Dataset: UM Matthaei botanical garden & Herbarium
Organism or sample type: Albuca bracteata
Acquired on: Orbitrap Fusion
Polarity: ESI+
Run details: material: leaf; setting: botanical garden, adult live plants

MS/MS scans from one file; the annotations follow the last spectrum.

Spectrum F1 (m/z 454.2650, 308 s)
{69.0705, 15} C5H9+
{71.0498, 54} C4H7O+
{85.0289, 100} C4H5O2+
{111.0447, 6} C6H7O2+
{111.1172, 10} C8H15+
{127.0397, 8} C6H7O3+
{129.0547, 73} C6H9O3+
{145.0501, 9} C6H9O4+
{147.0651, 36} C6H11O4+
{164.0924, 9} C6H14NO4+
Spectrum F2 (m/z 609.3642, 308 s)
{85.0290, 11} C4H5O2+
{131.0704, 4} C6H11O3+
{139.0753, 14} C8H11O2+
{149.1323, 6} C11H17+
{241.1951, 6} C18H25+
{251.1790, 15} C19H23+
{269.1902, 41} C19H25O+
{287.2004, 100} C19H27O2+
{429.2997, 13} C27H41O4+
{447.3107, 58} C27H43O5+
Spectrum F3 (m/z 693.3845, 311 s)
{73.0291, 25} C3H5O2+
{115.0392, 20} C5H7O3+
{251.1792, 54} C19H23+
{269.1899, 100} C19H25O+
{287.2006, 27} C19H27O2+
{401.2317, 12} C24H33O5+
{411.2907, 10} C27H39O3+
{419.2415, 10} C24H35O6+
{543.3311, 20} C32H47O7+
{693.3846, 41} C37H57O12+ precursor
Spectrum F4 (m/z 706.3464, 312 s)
{393.2776, 2}
{411.2890, 100} C27H39O3+
{429.2997, 93} C27H41O4+
{509.2567, 50}
Spectrum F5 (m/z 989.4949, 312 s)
{85.0290, 33} C4H5O2+
{115.0390, 17} C5H7O3+
{129.0547, 20} C6H9O3+
{251.1792, 39} C19H23+
{269.1898, 87} C19H25O+
{287.2004, 46} C19H27O2+
{411.2894, 24} C27H39O3+
{429.2997, 19} C27H41O4+
{693.3856, 15} C37H57O12+
{839.4415, 100} C43H67O16+
Spectrum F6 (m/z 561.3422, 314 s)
{73.0291, 13} C3H5O2+
{113.0599, 8} C6H9O2+
{241.1956, 7} C18H25+
{251.1793, 42} C19H23+
{269.1899, 100} C19H25O+
{287.1999, 15} C19H27O2+
{393.2775, 8} C27H37O2+
{411.2894, 31} C27H39O3+
{419.2431, 17} C24H35O6+
{561.3423, 50} C32H49O8+ precursor
Spectrum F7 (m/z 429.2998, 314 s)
{139.0754, 10} C8H11O2+
{149.1325, 4} C11H17+
{211.1479, 5} C16H19+
{229.1588, 10} C16H21O+
{241.1949, 4} C18H25+
{251.1793, 14} C19H23+
{269.1899, 23} C19H25O+
{287.2006, 32} C19H27O2+
{411.2895, 10} C27H39O3+
{429.2998, 100} C27H41O4+ precursor
Spectrum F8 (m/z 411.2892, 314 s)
{113.0600, 12} C6H9O2+
{145.1012, 7} C11H13+
{181.1223, 6} C11H17O2+
{211.1480, 9} C16H19+
{229.1587, 12} C16H21O+
{241.1948, 7} C18H25+
{251.1794, 14} C19H23+
{269.1899, 19} C19H25O+
{393.2781, 13} C27H37O2+
{411.2892, 100} C27H39O3+ precursor
Spectrum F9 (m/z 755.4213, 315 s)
{85.0289, 62} C4H5O2+
{97.0288, 16} C5H5O2+
{109.0652, 14} C7H9O+
{127.0391, 25} C6H7O3+
{145.0496, 39} C6H9O4+
{167.1067, 27} C10H15O2+
{251.1792, 33} C19H23+
{269.1898, 91} C19H25O+
{287.2004, 100} C19H27O2+
{431.3155, 70} C27H43O4+
Spectrum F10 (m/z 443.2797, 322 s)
{139.0751, 3} C8H11O2+
{165.0910, 20} C10H13O2+
{251.1791, 5} C19H23+
{267.1730, 3}
{269.1895, 9} C19H25O+
{287.2005, 15} C19H27O2+
{345.2052, 4} C21H29O4+
{407.2575, 3} C27H35O3+
{425.2684, 12} C27H37O4+
{443.2790, 100} C27H39O5+ precursor
Spectrum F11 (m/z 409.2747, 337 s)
{145.1008, 16} C11H13+
{155.0857, 26} C12H11+
{157.1012, 21} C12H13+
{159.1168, 12} C12H15+
{251.1794, 71} C19H23+
{253.1950, 18} C19H25+
{269.1900, 21} C19H25O+
{279.2102, 19} C21H27+
{391.2632, 34} C27H35O2+
{409.2736, 100} C27H37O3+ precursor
Spectrum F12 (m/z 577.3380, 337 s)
{73.0292, 17} C3H5O2+
{139.0758, 8} C8H11O2+
{241.1952, 8} C18H25+
{251.1791, 45} C19H23+
{269.1899, 100} C19H25O+
{287.2010, 20} C19H27O2+
{336.3725, 8}
{419.2405, 21}
{427.2856, 10} C27H39O4+
{577.3378, 15} C32H49O9+ precursor

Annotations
F1 (454.2650): Likely formula C20H36O10 ([M+NH4]+, ion C20H40NO10+). Likely class: Fatty Acyls.
Chance of each structure for C20H36O10 [M+NH4]+: C=CC(CCCCC)OC1OC(COC2OC(C)C(O)C(O)C2O)C(O)C(O)C1O (0.18) | other (0.82)
F2 (609.3642): Likely formula C33H52O10 ([M+H]+, ion C33H53O10+). Confidence 0.84.
F3 (693.3845): Composition C37H57O12+; not identified further.
F4 (706.3464): Likely formula C33H52O13S ([M+NH4]+, ion C33H56NO13S+). Likely class: Steroids and steroid derivatives.
F5 (989.4949): Likely formula C48H76O21 ([M+H]+, ion C48H77O21+). Confidence 0.96.
F6 (561.3422): Composition C32H49O8+; not identified further.
F7 (429.2998): Composition C27H41O4+; not identified further.
F8 (411.2892): Composition C27H39O3+; not identified further. Likely class: Steroids and steroid derivatives.
F9 (755.4213): Likely formula C39H62O14 ([M+H]+, ion C39H63O14+). Confidence 0.95.
Chance of each structure for C39H62O14 [M+H]+: Pamaqueside, CC1CCC2(OC1)OC1CC3C4CCC5CC(OC6OC(CO)C(OC7OC(CO)C(O)C(O)C7O)C(O)C6O)CCC5(C)C4C(=O)CC3(C)C1C2C (0.42) | other (0.58)
F10 (443.2797): Composition C27H39O5+; not identified further. Confidence 0.99.
F11 (409.2747): Composition C27H37O3+; not identified further. Likely class: Steroids and steroid derivatives.
F12 (577.3380): Composition C32H49O9+; not identified further. Likely class: Steroids and steroid derivatives.
